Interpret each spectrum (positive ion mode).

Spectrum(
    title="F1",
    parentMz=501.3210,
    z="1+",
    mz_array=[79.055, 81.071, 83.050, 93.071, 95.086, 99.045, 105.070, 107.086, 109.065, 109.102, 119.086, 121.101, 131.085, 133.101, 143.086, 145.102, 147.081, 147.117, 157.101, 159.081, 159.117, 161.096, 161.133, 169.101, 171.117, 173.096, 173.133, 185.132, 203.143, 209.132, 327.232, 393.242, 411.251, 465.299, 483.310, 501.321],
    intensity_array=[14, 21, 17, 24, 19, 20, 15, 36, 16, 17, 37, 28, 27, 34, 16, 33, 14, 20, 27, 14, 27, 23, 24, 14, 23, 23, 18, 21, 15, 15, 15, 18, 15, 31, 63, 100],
    ann=["C6H7+", "C6H9+", "C5H7O+", "C7H9+", "C7H11+", "C5H7O2+", "C8H9+", "C8H11+", "C7H9O+", "C8H13+", "C9H11+", "C9H13+", "C10H11+", "", "C11H11+", "C11H13+", "C10H11O+", "C11H15+", "C12H13+", "C11H11O+", "C12H15+", "C11H13O+", "C12H17+", "C13H13+", "C13H15+", "C12H13O+", "C13H17+", "C14H17+", "C14H19O+", "C16H17+", "C22H31O2+", "", "", "", "C30H43O5+ (loss of H2O)", "C30H45O6+ (precursor)"]
)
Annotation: Ion formula C30H45O6+; adduct and structure open. Estimated probability 1.00. Eluted at 4.1 min.

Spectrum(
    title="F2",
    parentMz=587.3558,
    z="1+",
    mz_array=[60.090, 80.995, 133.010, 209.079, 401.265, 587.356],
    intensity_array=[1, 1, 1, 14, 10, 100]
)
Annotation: Unassigned. Eluted at 4.1 min.

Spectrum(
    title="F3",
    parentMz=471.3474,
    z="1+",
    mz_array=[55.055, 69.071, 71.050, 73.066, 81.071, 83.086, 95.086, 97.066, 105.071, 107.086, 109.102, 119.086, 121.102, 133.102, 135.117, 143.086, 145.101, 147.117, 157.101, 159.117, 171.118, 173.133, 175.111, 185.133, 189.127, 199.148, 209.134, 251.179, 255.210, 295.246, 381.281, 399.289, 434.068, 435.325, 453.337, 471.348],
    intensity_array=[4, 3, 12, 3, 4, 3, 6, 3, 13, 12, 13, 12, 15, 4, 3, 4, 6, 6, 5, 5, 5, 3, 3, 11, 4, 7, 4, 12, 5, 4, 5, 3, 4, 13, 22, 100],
    ann=["C4H7+", "C5H9+", "C4H7O+", "C4H9O+", "C6H9+", "C6H11+", "C7H11+", "C6H9O+", "C8H9+", "C8H11+", "C8H13+", "C9H11+", "C9H13+", "", "C10H15+", "C11H11+", "C11H13+", "C11H15+", "C12H13+", "C12H15+", "C13H15+", "C13H17+", "", "C14H17+", "C13H17O+", "C15H19+", "C16H17+", "C19H23+", "", "", "C26H37O2+ (loss of C4H10O2)", "C26H39O3+ (loss of C4H8O)", "", "C30H43O2+ (loss of 2 H2O)", "C30H45O3+ (loss of H2O)", "C30H47O4+ (precursor)"]
)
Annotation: Ion formula C30H47O4+; adduct and structure open. Estimated probability 1.00. Eluted at 4.1 min.

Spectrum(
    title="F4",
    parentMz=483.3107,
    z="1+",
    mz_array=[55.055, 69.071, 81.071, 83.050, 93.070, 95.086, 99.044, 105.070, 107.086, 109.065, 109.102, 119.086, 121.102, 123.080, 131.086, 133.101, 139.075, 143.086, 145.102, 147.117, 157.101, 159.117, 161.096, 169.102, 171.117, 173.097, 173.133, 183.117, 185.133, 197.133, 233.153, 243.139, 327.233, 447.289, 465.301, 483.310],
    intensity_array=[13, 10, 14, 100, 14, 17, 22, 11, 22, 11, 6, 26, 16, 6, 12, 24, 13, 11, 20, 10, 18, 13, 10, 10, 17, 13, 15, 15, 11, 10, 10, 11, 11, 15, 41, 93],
    ann=["C4H7+", "C5H9+", "C6H9+", "C5H7O+", "C7H9+", "C7H11+", "C5H7O2+", "C8H9+", "C8H11+", "C7H9O+", "C8H13+", "C9H11+", "C9H13+", "C8H11O+", "C10H11+", "", "C8H11O2+", "C11H11+", "C11H13+", "C11H15+", "C12H13+", "C12H15+", "C11H13O+", "C13H13+", "C13H15+", "C12H13O+", "C13H17+", "C14H15+", "C14H17+", "C15H17+", "", "C16H19O2+", "C22H31O2+", "", "C30H41O4+ (loss of H2O)", "C30H43O5+ (precursor)"]
)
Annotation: Ion formula C30H43O5+; adduct and structure open. Estimated probability 0.99. Eluted at 4.2 min.

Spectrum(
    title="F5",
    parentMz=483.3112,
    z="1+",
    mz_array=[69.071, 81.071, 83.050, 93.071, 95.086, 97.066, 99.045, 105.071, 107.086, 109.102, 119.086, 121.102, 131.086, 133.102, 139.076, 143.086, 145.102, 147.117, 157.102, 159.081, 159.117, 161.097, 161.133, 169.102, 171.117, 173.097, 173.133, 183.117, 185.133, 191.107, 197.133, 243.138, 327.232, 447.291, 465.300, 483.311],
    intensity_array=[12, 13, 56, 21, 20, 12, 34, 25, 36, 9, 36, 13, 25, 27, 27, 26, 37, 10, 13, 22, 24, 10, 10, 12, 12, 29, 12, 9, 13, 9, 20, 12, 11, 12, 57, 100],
    ann=["C5H9+", "C6H9+", "C5H7O+", "C7H9+", "C7H11+", "C6H9O+", "C5H7O2+", "C8H9+", "C8H11+", "C8H13+", "C9H11+", "C9H13+", "C10H11+", "", "C8H11O2+", "C11H11+", "C11H13+", "C11H15+", "C12H13+", "C11H11O+", "C12H15+", "C11H13O+", "C12H17+", "C13H13+", "C13H15+", "C12H13O+", "C13H17+", "C14H15+", "C14H17+", "C12H15O2+", "C15H17+", "C16H19O2+", "C22H31O2+", "C30H39O3+ (loss of 2 H2O)", "C30H41O4+ (loss of H2O)", "C30H43O5+ (precursor)"]
)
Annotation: Ion formula C30H43O5+; adduct and structure open. Estimated probability 0.99. Eluted at 4.0 min.

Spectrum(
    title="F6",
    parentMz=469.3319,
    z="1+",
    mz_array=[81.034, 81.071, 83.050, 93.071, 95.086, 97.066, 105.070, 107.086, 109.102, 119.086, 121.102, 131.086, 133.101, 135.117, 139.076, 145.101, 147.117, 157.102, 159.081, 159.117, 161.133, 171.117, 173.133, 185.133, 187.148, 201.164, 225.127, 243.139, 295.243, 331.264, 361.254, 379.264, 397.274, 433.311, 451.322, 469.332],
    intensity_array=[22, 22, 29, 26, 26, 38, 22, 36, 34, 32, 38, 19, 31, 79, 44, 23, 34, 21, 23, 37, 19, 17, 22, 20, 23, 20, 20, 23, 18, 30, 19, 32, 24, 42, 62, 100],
    ann=["C5H5O+", "C6H9+", "C5H7O+", "C7H9+", "C7H11+", "C6H9O+", "C8H9+", "C8H11+", "C8H13+", "C9H11+", "C9H13+", "C10H11+", "", "C10H15+", "C8H11O2+", "C11H13+", "C11H15+", "C12H13+", "C11H11O+", "C12H15+", "C12H17+", "C13H15+", "C13H17+", "C14H17+", "C14H19+", "C15H21+", "C16H17O+", "C16H19O2+", "C22H31+", "C22H35O2+", "", "C26H35O2+ (loss of C4H10O2)", "C26H37O3+ (loss of C4H8O)", "C30H41O2+ (loss of 2 H2O)", "C30H43O3+ (loss of H2O)", "C30H45O4+ (precursor)"]
)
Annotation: Ion formula C30H45O4+; adduct and structure open. Estimated probability 1.00. Eluted at 4.0 min.

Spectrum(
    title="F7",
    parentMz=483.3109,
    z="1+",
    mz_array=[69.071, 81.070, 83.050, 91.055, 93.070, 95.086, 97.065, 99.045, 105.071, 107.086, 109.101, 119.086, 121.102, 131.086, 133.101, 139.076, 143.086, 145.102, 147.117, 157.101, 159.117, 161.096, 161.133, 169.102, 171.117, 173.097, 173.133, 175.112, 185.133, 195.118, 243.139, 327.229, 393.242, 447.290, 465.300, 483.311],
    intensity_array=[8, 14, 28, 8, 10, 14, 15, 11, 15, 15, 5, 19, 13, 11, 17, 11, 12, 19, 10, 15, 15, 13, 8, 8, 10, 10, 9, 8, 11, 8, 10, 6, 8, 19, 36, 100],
    ann=["C5H9+", "C6H9+", "C5H7O+", "C7H7+", "C7H9+", "C7H11+", "C6H9O+", "C5H7O2+", "C8H9+", "C8H11+", "C8H13+", "C9H11+", "C9H13+", "C10H11+", "", "C8H11O2+", "C11H11+", "C11H13+", "C11H15+", "C12H13+", "C12H15+", "C11H13O+", "C12H17+", "C13H13+", "C13H15+", "C12H13O+", "C13H17+", "C12H15O+", "C14H17+", "C15H15+", "C16H19O2+", "", "C26H33O3+ (loss of C4H10O2)", "C30H39O3+ (loss of 2 H2O)", "C30H41O4+ (loss of H2O)", "C30H43O5+ (precursor)"]
)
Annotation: Ion formula C30H43O5+; adduct and structure open. Estimated probability 0.99. Eluted at 4.2 min.

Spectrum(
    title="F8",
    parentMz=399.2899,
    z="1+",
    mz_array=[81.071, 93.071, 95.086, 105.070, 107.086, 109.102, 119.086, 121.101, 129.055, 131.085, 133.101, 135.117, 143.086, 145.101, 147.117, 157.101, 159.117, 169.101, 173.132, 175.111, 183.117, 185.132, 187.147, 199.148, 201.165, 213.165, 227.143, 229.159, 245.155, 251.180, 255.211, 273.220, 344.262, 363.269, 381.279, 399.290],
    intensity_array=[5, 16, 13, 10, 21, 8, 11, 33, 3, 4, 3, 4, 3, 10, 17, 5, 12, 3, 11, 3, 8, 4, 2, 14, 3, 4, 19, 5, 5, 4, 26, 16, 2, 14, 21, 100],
    ann=["C6H9+", "C7H9+", "C7H11+", "C8H9+", "C8H11+", "C8H13+", "C9H11+", "C9H13+", "C6H9O3+", "C10H11+", "", "C10H15+", "C11H11+", "C11H13+", "C11H15+", "C12H13+", "C12H15+", "C13H13+", "C13H17+", "C12H15O+", "C14H15+", "C14H17+", "", "C15H19+", "C15H21+", "C16H21+", "C16H19O+", "C16H21O+", "C16H21O2+", "C19H23+", "C19H27+", "", "", "C26H35O+ (loss of 2 H2O)", "C26H37O2+ (loss of H2O)", "C26H39O3+ (precursor)"]
)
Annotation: Ion formula C26H39O3+; adduct and structure open. Estimated probability 1.00. Eluted at 4.1 min.

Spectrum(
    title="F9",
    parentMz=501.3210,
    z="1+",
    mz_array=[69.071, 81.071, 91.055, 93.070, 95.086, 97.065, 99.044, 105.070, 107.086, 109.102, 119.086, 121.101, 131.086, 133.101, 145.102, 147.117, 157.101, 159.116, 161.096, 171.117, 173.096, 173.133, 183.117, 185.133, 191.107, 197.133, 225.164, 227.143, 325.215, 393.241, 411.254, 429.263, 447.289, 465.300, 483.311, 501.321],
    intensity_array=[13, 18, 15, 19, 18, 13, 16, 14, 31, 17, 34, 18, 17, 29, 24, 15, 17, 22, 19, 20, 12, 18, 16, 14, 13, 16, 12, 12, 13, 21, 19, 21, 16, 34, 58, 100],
    ann=["C5H9+", "C6H9+", "C7H7+", "C7H9+", "C7H11+", "C6H9O+", "C5H7O2+", "C8H9+", "C8H11+", "C8H13+", "C9H11+", "C9H13+", "C10H11+", "", "C11H13+", "C11H15+", "C12H13+", "C12H15+", "C11H13O+", "C13H15+", "C12H13O+", "C13H17+", "C14H15+", "C14H17+", "C12H15O2+", "C15H17+", "C17H21+", "C16H19O+", "", "", "C26H35O4+ (loss of C4H10O2)", "C26H37O5+ (loss of C4H8O)", "C30H39O3+ (loss of 3 H2O)", "C30H41O4+ (loss of 2 H2O)", "C30H43O5+ (loss of H2O)", "C30H45O6+ (precursor)"]
)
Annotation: Ion formula C30H45O6+; adduct and structure open. Estimated probability 1.00. Eluted at 4.2 min.

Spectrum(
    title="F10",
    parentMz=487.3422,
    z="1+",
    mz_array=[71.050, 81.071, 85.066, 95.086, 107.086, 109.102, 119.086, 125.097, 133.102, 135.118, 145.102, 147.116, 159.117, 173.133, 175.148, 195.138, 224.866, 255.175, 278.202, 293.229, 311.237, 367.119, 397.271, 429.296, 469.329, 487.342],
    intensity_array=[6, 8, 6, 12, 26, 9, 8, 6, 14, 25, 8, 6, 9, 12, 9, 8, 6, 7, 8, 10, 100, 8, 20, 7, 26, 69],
    ann=["C4H7O+", "C6H9+", "C5H9O+", "C7H11+", "C8H11+", "C8H13+", "C9H11+", "C8H13O+", "", "C10H15+", "C11H13+", "", "C12H15+", "C13H17+", "C13H19+", "C12H19O2+", "", "C18H23O+", "", "C22H29+", "C22H31O+", "", "", "", "", "C30H47O5+ (precursor)"]
)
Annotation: Ion formula C30H47O5+; adduct and structure open. Estimated probability 1.00. Eluted at 4.1 min.

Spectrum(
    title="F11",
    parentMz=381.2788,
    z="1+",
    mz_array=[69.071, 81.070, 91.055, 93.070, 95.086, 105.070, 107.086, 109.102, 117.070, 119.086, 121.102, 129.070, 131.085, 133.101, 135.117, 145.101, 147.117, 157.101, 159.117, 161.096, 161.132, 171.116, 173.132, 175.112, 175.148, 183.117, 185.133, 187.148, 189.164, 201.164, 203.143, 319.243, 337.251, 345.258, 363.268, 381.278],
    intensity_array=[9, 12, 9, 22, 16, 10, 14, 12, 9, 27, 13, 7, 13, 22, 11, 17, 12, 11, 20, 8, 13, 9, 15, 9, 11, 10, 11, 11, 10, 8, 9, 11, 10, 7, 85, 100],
    ann=["C5H9+", "C6H9+", "C7H7+", "C7H9+", "C7H11+", "C8H9+", "C8H11+", "C8H13+", "C9H9+", "C9H11+", "C9H13+", "C10H9+", "C10H11+", "", "C10H15+", "C11H13+", "C11H15+", "C12H13+", "C12H15+", "C11H13O+", "C12H17+", "", "C13H17+", "C12H15O+", "C13H19+", "C14H15+", "C14H17+", "C14H19+", "C14H21+", "C15H21+", "C14H19O+", "C24H31+ (loss of C2H6O2)", "", "C26H33+ (loss of 2 H2O)", "C26H35O+ (loss of H2O)", "C26H37O2+ (precursor)"]
)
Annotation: Ion formula C26H37O2+; adduct and structure open. Estimated probability 1.00. Eluted at 4.2 min.

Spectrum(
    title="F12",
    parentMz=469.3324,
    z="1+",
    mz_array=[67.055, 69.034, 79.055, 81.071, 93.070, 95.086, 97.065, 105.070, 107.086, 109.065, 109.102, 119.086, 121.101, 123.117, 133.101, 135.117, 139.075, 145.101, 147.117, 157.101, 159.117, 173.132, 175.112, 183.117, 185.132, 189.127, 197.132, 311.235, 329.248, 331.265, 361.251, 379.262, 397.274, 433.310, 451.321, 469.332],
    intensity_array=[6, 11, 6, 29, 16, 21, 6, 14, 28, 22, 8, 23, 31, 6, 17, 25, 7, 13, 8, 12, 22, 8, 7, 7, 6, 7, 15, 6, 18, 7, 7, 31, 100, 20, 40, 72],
    ann=["C5H7+", "C4H5O+", "C6H7+", "C6H9+", "C7H9+", "C7H11+", "C6H9O+", "C8H9+", "C8H11+", "C7H9O+", "C8H13+", "C9H11+", "C9H13+", "C9H15+", "", "C10H15+", "C8H11O2+", "C11H13+", "C11H15+", "C12H13+", "C12H15+", "C13H17+", "C12H15O+", "C14H15+", "C14H17+", "C13H17O+", "C15H17+", "", "C22H33O2+", "C22H35O2+", "", "", "C26H37O3+ (loss of C4H8O)", "C30H41O2+ (loss of 2 H2O)", "C30H43O3+ (loss of H2O)", "C30H45O4+ (precursor)"]
)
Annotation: Ion formula C30H45O4+; adduct and structure open. Estimated probability 1.00. Eluted at 4.0 min.

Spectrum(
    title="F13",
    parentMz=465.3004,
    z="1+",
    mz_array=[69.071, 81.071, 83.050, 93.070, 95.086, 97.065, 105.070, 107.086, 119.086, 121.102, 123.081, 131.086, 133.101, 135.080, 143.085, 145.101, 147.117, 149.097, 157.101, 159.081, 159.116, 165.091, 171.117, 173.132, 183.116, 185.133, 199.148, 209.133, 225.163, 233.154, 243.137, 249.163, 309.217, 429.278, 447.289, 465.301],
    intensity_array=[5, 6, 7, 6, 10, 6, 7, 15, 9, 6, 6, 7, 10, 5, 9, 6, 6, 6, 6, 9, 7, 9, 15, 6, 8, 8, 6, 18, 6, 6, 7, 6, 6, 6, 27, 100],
    ann=["C5H9+", "C6H9+", "C5H7O+", "C7H9+", "C7H11+", "C6H9O+", "C8H9+", "C8H11+", "C9H11+", "C9H13+", "C8H11O+", "C10H11+", "", "C9H11O+", "C11H11+", "C11H13+", "C11H15+", "C10H13O+", "C12H13+", "C11H11O+", "C12H15+", "C10H13O2+", "C13H15+", "C13H17+", "", "C14H17+", "C15H19+", "C16H17+", "", "C15H21O2+", "", "", "", "", "C30H39O3+ (loss of H2O)", "C30H41O4+ (precursor)"]
)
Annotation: Ion formula C30H41O4+; adduct and structure open. Estimated probability 0.96. Eluted at 4.2 min.

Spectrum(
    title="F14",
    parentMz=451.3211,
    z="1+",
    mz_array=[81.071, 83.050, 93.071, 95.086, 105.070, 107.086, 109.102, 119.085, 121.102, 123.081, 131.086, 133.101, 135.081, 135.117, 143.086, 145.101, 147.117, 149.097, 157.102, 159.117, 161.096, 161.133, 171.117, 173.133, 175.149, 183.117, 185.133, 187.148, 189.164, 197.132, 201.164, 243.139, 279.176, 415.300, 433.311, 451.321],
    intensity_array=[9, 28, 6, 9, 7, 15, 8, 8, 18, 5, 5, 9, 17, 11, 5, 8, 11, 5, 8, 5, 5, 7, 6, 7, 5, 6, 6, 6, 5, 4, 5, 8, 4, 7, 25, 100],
    ann=["C6H9+", "C5H7O+", "C7H9+", "C7H11+", "C8H9+", "C8H11+", "C8H13+", "C9H11+", "C9H13+", "C8H11O+", "C10H11+", "", "C9H11O+", "C10H15+", "C11H11+", "", "C11H15+", "C10H13O+", "C12H13+", "C12H15+", "C11H13O+", "C12H17+", "C13H15+", "C13H17+", "C13H19+", "C14H15+", "C14H17+", "C14H19+", "C14H21+", "C15H17+", "C15H21+", "C16H19O2+", "C20H23O+", "C30H39O+ (loss of 2 H2O)", "C30H41O2+ (loss of H2O)", "C30H43O3+ (precursor)"]
)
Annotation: Ion formula C30H43O3+; adduct and structure open. Likely class: Prenol lipids. Estimated probability 1.00. Co-elutes with F12, which gives this ion as a fragment: possibly formed in the source. Eluted at 4.0 min.

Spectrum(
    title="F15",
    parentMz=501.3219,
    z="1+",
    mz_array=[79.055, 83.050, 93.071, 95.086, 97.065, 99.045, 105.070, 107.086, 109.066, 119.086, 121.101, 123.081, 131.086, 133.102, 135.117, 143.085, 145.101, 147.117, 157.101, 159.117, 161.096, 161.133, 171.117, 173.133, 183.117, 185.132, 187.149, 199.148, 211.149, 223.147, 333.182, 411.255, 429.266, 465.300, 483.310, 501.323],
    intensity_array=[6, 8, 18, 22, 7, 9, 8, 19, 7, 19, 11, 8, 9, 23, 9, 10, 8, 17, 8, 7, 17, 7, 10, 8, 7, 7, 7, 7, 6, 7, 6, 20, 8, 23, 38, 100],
    ann=["C6H7+", "C5H7O+", "C7H9+", "C7H11+", "C6H9O+", "C5H7O2+", "C8H9+", "C8H11+", "C7H9O+", "C9H11+", "C9H13+", "C8H11O+", "C10H11+", "", "C10H15+", "C11H11+", "C11H13+", "C11H15+", "C12H13+", "C12H15+", "C11H13O+", "C12H17+", "C13H15+", "C13H17+", "C14H15+", "", "C14H19+", "", "C16H19+", "", "", "C26H35O4+ (loss of C4H10O2)", "C26H37O5+ (loss of C4H8O)", "C30H41O4+ (loss of 2 H2O)", "C30H43O5+ (loss of H2O)", "C30H45O6+ (precursor)"]
)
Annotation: Ion formula C30H45O6+; adduct and structure open. Estimated probability 1.00. Eluted at 4.0 min.

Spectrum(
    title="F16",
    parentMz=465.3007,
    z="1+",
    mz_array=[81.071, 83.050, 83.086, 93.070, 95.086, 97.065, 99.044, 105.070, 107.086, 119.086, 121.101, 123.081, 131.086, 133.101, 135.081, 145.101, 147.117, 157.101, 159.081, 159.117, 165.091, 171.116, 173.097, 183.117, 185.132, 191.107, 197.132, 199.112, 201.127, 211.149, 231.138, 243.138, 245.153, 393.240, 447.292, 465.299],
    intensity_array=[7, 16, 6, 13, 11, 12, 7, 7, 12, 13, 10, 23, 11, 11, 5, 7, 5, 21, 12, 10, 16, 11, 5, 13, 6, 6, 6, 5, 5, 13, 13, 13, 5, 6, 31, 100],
    ann=["C6H9+", "C5H7O+", "C6H11+", "C7H9+", "C7H11+", "C6H9O+", "C5H7O2+", "C8H9+", "C8H11+", "C9H11+", "C9H13+", "C8H11O+", "C10H11+", "", "C9H11O+", "C11H13+", "C11H15+", "C12H13+", "C11H11O+", "C12H15+", "C10H13O2+", "C13H15+", "C12H13O+", "C14H15+", "C14H17+", "C12H15O2+", "C15H17+", "C14H15O+", "", "C16H19+", "C15H19O2+", "C16H19O2+", "", "", "C30H39O3+ (loss of H2O)", "C30H41O4+ (precursor)"]
)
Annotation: Ion formula C30H41O4+; adduct and structure open. Estimated probability 0.93. Eluted at 4.1 min.

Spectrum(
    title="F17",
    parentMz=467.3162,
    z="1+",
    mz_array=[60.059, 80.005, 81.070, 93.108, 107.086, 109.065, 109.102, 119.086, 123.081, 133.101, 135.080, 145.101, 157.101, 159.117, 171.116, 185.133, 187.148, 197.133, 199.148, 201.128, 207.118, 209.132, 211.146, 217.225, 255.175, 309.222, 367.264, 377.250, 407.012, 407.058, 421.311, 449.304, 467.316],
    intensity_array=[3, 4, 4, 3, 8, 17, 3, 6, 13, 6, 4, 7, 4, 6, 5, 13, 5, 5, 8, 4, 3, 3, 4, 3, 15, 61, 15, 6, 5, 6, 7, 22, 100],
    ann=["", "", "C6H9+", "", "C8H11+", "C7H9O+", "C8H13+", "C9H11+", "C8H11O+", "", "C9H11O+", "C11H13+", "C12H13+", "C12H15+", "C13H15+", "C14H17+", "C14H19+", "C15H17+", "C15H19+", "C14H17O+", "C16H15+", "", "", "", "C18H23O+", "C22H29O+", "C25H35O2+", "C26H33O2+ (loss of C4H10O2)", "", "", "C29H41O2+ (loss of CH2O2)", "", "C30H43O4+ (precursor)"]
)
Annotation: Ion formula C30H43O4+; adduct and structure open. Estimated probability 1.00. Eluted at 4.1 min.
Ranked candidates: CC(C)=CC(O)CC1C(=O)OC2CC1C1(C)CC=C3C(=CCC4C(C)(C)C(=O)CCC34C)C21C as [M+H]+, p=0.08 | CC(C)C(=O)CCC(C(=O)O)C1C(O)CC2(C)C3=CCC4C(C)(C)C(=O)CCC4(C)C3=CCC12C as [M+H-H2O]+, p=0.04 | other, p=0.88

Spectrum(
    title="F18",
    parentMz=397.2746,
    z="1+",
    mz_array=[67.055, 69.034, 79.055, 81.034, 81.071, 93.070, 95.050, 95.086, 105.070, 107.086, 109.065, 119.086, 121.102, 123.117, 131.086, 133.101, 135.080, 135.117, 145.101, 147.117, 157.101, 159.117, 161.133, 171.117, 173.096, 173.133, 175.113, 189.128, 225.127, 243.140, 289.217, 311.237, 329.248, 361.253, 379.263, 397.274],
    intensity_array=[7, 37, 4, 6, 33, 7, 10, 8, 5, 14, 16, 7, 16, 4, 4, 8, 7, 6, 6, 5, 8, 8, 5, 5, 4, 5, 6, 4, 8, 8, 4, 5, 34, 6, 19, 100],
    ann=["C5H7+", "C4H5O+", "C6H7+", "C5H5O+", "C6H9+", "C7H9+", "C6H7O+", "C7H11+", "C8H9+", "C8H11+", "C7H9O+", "C9H11+", "C9H13+", "C9H15+", "C10H11+", "", "C9H11O+", "C10H15+", "C11H13+", "C11H15+", "C12H13+", "C12H15+", "C12H17+", "C13H15+", "C12H13O+", "C13H17+", "C12H15O+", "C13H17O+", "C16H17O+", "C16H19O2+", "C19H29O2+", "C22H31O+ (loss of C4H6O2)", "C22H33O2+ (loss of C4H4O)", "C26H33O+ (loss of 2 H2O)", "C26H35O2+ (loss of H2O)", "C26H37O3+ (precursor)"]
)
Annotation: Ion formula C26H37O3+; adduct and structure open. Estimated probability 0.99. Possibly an in-source product of F12. Eluted at 4.0 min.

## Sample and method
Organism: Aglaia simplicifolia
MS platform: Q Exactive
Extract: ethyl acetate (100%)
Material: leaves
Method: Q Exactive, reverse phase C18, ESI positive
Data set: sdiv ecometabolomics toydataset
Keywords: ecometabolomics
